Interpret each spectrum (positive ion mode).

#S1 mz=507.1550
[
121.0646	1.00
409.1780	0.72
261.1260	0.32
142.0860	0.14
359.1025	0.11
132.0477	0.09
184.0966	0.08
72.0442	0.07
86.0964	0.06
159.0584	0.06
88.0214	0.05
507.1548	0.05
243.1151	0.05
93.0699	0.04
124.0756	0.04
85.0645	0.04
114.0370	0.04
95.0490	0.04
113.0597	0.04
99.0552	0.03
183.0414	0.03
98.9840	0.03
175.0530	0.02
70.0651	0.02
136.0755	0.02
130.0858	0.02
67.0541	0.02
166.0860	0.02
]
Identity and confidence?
Likely formula C20H31N2O9PS ([M+H]+, ion C20H32N2O9PS+). Confidence 0.91. Retention 264 s.
Fragment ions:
507.1548 = precursor
409.1780 = C20H29N2O5S+
243.1151 = C11H19N2O2S+
184.0966 = C9H14NO3+
159.0584 = C6H11N2OS+
142.0860 = C7H12NO2+
132.0477 = C5H10NOS+
124.0756 = C7H10NO+
121.0646 = C8H9O+
93.0699 = C7H9+
88.0214 = C3H6NS+
86.0964 = C5H12N+
85.0645 = C5H9O+
72.0442 = C3H6NO+
Candidates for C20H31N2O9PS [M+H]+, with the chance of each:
CC(C(=O)SCCNC(=O)CCNC(=O)C(O)C(C)(C)COP(=O)(O)O)c1ccc(O)cc1 (in silico): 0.08
CC(C)(COP(=O)(O)O)C(O)C(=O)NCCC(=O)NCCSC(=O)CCc1ccc(O)cc1 (in silico): 0.03
something else: 0.89

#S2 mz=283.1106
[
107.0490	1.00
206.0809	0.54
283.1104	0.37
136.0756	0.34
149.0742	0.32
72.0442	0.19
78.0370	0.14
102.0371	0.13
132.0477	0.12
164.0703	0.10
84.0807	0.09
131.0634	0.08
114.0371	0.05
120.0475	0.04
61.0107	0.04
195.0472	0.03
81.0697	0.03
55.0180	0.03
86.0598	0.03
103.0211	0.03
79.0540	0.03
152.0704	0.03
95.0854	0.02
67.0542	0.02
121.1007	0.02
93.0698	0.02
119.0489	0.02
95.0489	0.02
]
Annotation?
Likely formula C13H18N2O3S ([M+H]+, ion C13H19N2O3S+). Confidence 0.99. Retention 266 s.
Fragment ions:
283.1104 = precursor
206.0809 = C11H12NO3+
164.0703 = C9H10NO2+
149.0742 = C5H13N2OS+
136.0756 = C8H10NO+
132.0477 = C5H10NOS+
131.0634 = C5H11N2S+
120.0475 = C4H10NOS+
114.0371 = C5H8NS+
107.0490 = C7H7O+
102.0371 = C4H8NS+
84.0807 = C5H10N+
78.0370 = C2H8NS+
72.0442 = C3H6NO+
Candidates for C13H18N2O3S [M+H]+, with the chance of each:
O=C(CCN=C(O)Cc1ccc(O)cc1)NCCS (in silico): 0.12
something else: 0.88

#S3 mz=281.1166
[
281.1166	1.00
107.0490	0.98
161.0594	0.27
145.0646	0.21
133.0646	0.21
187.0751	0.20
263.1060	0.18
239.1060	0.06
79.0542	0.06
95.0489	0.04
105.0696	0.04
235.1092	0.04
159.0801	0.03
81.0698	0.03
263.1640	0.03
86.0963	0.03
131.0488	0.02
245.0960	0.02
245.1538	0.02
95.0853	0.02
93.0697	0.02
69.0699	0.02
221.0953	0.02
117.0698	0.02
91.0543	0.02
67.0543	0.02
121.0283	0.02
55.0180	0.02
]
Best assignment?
The ion is C18H17O3+. Confidence 1.00. Retention 263 s.
Fragment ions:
281.1166 = precursor
263.1060 = C18H15O2+
239.1060 = C16H15O2+
187.0751 = C12H11O2+
161.0594 = C10H9O2+
145.0646 = C10H9O+
133.0646 = C9H9O+
107.0490 = C7H7O+
95.0489 = C6H7O+
79.0542 = C6H7+

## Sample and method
Organism: Mus musculus
Acquired on: Q Exactive
Sample: genotype: Baat knockout; extract: 70% methanol; material: feces
Study: BAAT knockout mouse metabolome
